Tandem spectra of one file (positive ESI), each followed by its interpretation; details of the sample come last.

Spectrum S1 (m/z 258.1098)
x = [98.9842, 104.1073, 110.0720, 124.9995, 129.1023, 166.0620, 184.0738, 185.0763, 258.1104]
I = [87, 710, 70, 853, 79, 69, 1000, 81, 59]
ion = ["H4O4P+ (loss of C8H17NO2)", "C5H14NO+ (loss of C3H7O5P)", "", "C2H6O4P+ (loss of C6H15NO2)", "", "C5H13NO3P+ (loss of C3H8O3)", "C5H15NO4P+ (loss of C3H6O2)", "", "precursor"]
Best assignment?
The ion is C8H21NO6P+. Likely class: Glycerophospholipids. RT 1.1 min.

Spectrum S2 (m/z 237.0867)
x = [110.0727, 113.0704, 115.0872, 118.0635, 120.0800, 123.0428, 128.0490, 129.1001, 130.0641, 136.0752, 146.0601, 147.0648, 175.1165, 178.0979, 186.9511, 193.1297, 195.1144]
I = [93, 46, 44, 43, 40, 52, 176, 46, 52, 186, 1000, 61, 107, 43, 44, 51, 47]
ion = ["", "C5H9N2O+ (loss of C6H4O3)", "", "", "C8H10N+ (loss of C3H3NO4)", "", "C9H6N+ (loss of C2H7NO4)", "", "C9H8N+ (loss of C2H5NO4)", "C8H10NO+ (loss of C3H3NO3)", "C9H8NO+ (loss of C2H5NO3)", "", "", "", "", "", ""]
Annotation?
The ion is C11H13N2O4+. RT 1.9 min.
Structure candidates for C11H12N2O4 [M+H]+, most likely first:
3-(3-hydroxy-2-oxo-2,3-dihydro-1H-indol-3-yl)-alanine, NC(CC1(O)C(=O)Nc2ccccc21)C(=O)O 0.20
Formylkynurenine, NC(CC(=O)c1ccccc1NC=O)C(=O)O 0.11
none of these 0.69

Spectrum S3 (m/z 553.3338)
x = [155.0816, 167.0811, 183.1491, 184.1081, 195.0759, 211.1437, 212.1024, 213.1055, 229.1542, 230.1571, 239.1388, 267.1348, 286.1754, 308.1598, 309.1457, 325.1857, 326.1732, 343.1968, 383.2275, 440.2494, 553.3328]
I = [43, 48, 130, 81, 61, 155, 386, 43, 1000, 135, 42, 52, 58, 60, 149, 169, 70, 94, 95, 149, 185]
ion = ["C7H11N2O2+", "C8H11N2O2+", "C10H19N2O+", "C8H14N3O2+", "C9H11N2O3+", "C11H19N2O2+", "C9H14N3O3+", "", "C11H21N2O3+", "", "C12H19N2O3+", "C14H15N6+", "C13H24N3O4+", "C15H22N3O4+", "", "C15H25N4O4+", "", "C15H27N4O5+", "C18H31N4O5+ (loss of C8H14N2O2)", "C20H34N5O6+ (loss of C6H11NO)", "precursor"]
What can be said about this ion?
Ion C26H45N6O7+, likely [M+H]+ of C26H44N6O7; structure open. RT 4.3 min.

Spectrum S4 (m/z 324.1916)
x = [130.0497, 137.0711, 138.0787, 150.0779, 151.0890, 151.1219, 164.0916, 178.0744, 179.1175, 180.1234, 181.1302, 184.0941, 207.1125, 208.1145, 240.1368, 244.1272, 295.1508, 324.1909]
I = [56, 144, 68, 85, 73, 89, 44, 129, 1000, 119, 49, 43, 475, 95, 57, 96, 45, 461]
ion = ["C5H8NO3+ (loss of C11H18N2O)", "C7H9N2O+ (loss of C9H17NO3)", "", "", "", "C9H15N2+ (loss of C7H11NO4)", "C6H14NO4+ (loss of C10H12N2)", "C9H10N2O2+•", "C10H15N2O+ (loss of C6H11NO3)", "", "", "", "C11H15N2O2+ (loss of C5H11NO2)", "", "", "", "", "precursor"]
Identity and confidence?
Ion C16H26N3O4+, likely [M+H]+ of C16H25N3O4; structure open. Likely class: Carboxylic acids and derivatives. RT 6.9 min.

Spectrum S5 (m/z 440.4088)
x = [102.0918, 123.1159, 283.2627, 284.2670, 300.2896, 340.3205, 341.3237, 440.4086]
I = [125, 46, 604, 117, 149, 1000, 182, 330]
ion = ["C5H12NO+", "C9H15+", "C18H35O2+ (loss of C9H19NO)", "", "C18H38NO2+ (loss of C9H16O)", "C21H42NO2+ (loss of C6H12O)", "", "precursor"]
Annotation?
Ion C27H54NO3+, likely [M+H]+ of C27H53NO3; structure open. RT 7.7 min.
Structure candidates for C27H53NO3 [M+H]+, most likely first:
CCCCCCCCCCCCCCCC(=O)OCCN1C(C)(C)CC(O)CC1(C)C (in silico) 0.20
none of these 0.80

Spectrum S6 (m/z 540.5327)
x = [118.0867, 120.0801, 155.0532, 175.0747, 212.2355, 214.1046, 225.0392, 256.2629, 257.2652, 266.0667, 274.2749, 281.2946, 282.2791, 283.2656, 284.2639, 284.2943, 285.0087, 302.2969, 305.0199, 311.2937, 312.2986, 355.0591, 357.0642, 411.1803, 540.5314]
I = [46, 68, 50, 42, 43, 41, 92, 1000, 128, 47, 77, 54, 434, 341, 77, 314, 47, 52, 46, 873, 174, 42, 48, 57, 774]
ion = ["C5H12NO2+", "C8H10N+", "", "", "", "", "", "C16H34NO+", "", "", "", "", "C18H36NO+", "", "", "C18H38NO+", "", "", "", "C20H39O2+", "", "", "", "", "precursor"]
Best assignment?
The ion is C34H70NO3+. RT 9.7 min.

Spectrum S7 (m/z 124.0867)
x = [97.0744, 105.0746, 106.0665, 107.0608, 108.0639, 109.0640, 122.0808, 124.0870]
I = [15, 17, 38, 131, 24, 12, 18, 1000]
ion = ["", "", "", "C6H7N2+ (loss of NH3)", "", "", "", ""]
Best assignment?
Ion C6H10N3+, likely [M+H]+ of C6H9N3; structure open. RT 13.1 min.
Structure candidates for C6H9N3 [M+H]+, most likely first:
benzene-1,2,4-triamine, Nc1ccc(N)c(N)c1 0.13
benzene-1,3,5-triamine, Nc1cc(N)cc(N)c1 0.12
benzene-1,2,3-triamine, Nc1cccc(N)c1N 0.04
none of these 0.71

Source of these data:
Organism or sample type: Cutibacterium acnes
Acquired on: maXis
Preparation in this study: XAD16 resin extracted with methanol, freeze-dried and resuspended; UPLC (Kinetex C18 50x2.1 mm) with maXis Q-TOF, ESI positive, MS/MS.
Setting: anaerobic
Extract: methanol-water (4:1)
Material: culture XAD16 extract
Method: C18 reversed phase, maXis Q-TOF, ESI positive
Treatment: monoculture
Strain: KPA171202
Medium: BHI with XAD16
Title: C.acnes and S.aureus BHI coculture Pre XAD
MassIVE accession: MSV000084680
